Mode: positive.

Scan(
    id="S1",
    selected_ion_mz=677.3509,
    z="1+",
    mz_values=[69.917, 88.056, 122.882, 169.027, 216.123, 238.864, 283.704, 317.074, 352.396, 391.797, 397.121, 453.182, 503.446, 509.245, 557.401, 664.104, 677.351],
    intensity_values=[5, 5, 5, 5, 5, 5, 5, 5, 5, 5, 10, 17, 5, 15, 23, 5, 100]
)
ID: No confident match or formula. RT 1423 s.

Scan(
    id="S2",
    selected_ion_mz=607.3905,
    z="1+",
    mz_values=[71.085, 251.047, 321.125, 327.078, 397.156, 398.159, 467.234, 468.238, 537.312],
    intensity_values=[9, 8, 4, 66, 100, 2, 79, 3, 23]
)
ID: Ion C38H56O4P+, likely [M+H]+ of C38H55O4P; structure open. Likely class: Organic phosphoric acids and derivatives. RT 1460 s.
Chance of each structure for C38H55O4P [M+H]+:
CCC(C)(C)c1ccc(OP(=O)(Oc2ccccc2)Oc2ccc(C(C)(C)CC)cc2C(C)(C)CC)c(C(C)(C)CC)c1 (in silico) (11%)
CCC(C)(C)c1ccc(OP(=O)(Oc2ccc(C(C)(C)CC)cc2)Oc2ccc(C(C)(C)CC)cc2C(C)(C)CC)cc1 (in silico) (5%)
none of these (84%)

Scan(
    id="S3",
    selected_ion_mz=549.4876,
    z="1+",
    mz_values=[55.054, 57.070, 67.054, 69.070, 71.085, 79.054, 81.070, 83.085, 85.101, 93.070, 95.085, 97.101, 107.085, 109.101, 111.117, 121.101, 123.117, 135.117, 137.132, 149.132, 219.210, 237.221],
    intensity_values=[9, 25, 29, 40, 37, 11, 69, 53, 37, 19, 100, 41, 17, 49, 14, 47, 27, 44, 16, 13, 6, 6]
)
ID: Main product ions: 109.101 C8H13+, 95.085 C7H11+, 83.085 C6H11+, 81.070 C6H9+. Ion C35H65O4+, likely [M+H-H2O]+ of C35H66O5; structure open. Likely class: Glycerolipids. RT 1492 s.

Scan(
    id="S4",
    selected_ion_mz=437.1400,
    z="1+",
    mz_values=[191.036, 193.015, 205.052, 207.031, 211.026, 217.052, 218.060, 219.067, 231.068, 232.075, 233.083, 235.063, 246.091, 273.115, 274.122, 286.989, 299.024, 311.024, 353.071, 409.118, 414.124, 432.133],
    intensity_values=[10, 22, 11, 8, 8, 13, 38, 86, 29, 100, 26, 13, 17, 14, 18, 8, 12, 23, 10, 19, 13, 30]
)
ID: No annotation. RT 1496 s.

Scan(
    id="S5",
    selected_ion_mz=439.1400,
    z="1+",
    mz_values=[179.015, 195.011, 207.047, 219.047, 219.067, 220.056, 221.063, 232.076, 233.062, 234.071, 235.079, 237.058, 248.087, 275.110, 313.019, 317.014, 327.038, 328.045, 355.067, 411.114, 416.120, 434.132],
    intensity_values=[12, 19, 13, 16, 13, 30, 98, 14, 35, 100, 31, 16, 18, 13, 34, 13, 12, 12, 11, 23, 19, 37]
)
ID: No confident match or formula. RT 1497 s.

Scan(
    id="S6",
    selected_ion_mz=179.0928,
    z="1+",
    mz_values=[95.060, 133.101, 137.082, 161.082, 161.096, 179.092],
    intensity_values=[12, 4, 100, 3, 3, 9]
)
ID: Main product ions: 137.082 C6H9N4+, 95.060 C5H7N2+. Ion formula C8H11N4O+; adduct and structure open. RT 1505 s.

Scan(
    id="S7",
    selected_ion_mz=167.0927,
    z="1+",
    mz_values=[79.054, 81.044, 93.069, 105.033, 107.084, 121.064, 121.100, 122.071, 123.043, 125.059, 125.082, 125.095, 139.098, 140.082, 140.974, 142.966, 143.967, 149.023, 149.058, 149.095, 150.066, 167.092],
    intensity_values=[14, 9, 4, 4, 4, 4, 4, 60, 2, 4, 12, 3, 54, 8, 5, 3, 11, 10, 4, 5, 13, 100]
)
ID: Ion formula C7H11N4O+; adduct and structure open. RT 1507 s.

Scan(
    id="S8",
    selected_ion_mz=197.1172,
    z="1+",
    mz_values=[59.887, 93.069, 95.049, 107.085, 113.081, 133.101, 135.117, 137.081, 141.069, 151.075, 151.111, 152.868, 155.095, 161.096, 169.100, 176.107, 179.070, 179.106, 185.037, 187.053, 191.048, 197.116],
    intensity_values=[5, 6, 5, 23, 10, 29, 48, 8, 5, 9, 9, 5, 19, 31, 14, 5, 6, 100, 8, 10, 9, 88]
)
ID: Level 3: C11H16O3 | [M+H]+ | Loliolide or isomer | CC1(C)CC(O)CC2(C)OC(=O)C=C12. Class: Organoheterocyclic compounds / Benzofurans. RT 1518 s.

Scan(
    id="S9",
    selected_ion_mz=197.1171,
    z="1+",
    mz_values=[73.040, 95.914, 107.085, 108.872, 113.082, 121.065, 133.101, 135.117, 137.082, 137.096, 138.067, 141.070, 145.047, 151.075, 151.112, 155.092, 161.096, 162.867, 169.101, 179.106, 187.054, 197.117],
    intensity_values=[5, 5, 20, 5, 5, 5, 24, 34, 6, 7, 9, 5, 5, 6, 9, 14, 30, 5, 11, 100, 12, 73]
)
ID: Formula C11H16O3, ion [M+H]+. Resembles Loliolide (CC1(C)CC(O)CC2(C)OC(=O)C=C12) but not peak for peak; possibly an isomer. Belongs to Organoheterocyclic compounds / Benzofurans. RT 1519 s.

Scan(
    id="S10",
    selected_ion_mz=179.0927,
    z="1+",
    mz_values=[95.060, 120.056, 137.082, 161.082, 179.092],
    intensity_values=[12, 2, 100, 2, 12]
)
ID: Assigned ions: 137.082 C6H9N4+, 95.060 C5H7N2+. Ion formula C8H11N4O+; adduct and structure open. RT 1524 s.

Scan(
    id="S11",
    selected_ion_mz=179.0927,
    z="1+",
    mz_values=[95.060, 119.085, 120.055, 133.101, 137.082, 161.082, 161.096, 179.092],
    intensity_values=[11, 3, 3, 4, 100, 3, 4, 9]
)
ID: Ion formula C8H11N4O+; adduct and structure open. RT 1534 s.

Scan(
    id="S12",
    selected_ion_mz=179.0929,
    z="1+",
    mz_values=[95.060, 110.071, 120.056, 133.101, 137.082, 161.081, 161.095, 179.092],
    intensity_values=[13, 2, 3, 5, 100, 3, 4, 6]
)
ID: Ion formula C8H11N4O+; adduct and structure open. RT 1535 s.

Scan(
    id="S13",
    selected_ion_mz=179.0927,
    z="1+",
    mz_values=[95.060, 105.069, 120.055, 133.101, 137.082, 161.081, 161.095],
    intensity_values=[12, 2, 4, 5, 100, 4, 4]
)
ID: Peaks explained: 137.082 C6H9N4+, 95.060 C5H7N2+. Ion C8H11N4O+, likely [M+H]+ of C8H10N4O; structure open. RT 1544 s.

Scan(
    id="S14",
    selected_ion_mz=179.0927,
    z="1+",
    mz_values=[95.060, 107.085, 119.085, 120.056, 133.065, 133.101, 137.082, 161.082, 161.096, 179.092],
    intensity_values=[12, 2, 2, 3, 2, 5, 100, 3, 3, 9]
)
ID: Ion formula C8H11N4O+; adduct and structure open. RT 1545 s.

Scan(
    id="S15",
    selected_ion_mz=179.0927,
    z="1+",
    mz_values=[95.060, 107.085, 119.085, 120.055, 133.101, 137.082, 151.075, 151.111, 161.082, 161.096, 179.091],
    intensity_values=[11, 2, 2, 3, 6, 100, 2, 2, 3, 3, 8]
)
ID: Ion formula C8H11N4O+; adduct and structure open. RT 1554 s.

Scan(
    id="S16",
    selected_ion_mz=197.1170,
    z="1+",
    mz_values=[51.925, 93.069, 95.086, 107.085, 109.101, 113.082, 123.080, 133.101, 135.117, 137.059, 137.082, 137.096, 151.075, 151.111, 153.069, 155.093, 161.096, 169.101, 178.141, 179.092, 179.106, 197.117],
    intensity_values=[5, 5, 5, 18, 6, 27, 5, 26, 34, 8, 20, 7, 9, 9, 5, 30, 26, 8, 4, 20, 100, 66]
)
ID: The precursor loses H2O (water) to 179.106, H4O2 (two waters) to 161.096. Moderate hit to Loliolide, CC1(C)CC(O)CC2(C)OC(=O)C=C12; C11H16O3 as [M+H]+. The formula is firmer than the structure. Compound class: Organoheterocyclic compounds / Benzofurans. RT 1568 s.

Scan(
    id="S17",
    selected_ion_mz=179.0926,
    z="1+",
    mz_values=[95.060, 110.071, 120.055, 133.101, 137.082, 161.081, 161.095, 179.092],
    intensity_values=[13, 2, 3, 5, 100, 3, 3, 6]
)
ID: Ion C8H11N4O+, likely [M+H]+ of C8H10N4O; structure open. RT 1575 s.

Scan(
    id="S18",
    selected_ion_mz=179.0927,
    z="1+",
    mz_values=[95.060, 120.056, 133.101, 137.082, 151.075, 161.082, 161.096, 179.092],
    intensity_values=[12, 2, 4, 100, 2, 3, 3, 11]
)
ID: Fragment formulas: 137.082 C6H9N4+, 95.060 C5H7N2+. Ion formula C8H11N4O+; adduct and structure open. RT 1583 s.

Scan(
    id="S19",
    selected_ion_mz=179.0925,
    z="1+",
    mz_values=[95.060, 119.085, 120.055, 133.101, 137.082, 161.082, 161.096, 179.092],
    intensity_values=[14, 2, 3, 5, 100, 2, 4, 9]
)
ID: Peaks explained: 137.082 C6H9N4+, 95.060 C5H7N2+. Ion formula C8H11N4O+; adduct and structure open. RT 1585 s.

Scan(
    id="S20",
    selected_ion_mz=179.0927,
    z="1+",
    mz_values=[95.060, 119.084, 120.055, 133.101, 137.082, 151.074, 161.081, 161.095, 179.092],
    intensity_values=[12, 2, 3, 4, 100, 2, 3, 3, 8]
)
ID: Ion formula C8H11N4O+; adduct and structure open. RT 1593 s.

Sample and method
Source given for the study: environmental samples
MS platform: Q Exactive
Preparation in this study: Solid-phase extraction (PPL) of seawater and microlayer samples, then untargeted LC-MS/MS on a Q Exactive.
Setting: seaspray mesocosm
Extract: solid-phase extraction (PPL)
Material: filter
Study: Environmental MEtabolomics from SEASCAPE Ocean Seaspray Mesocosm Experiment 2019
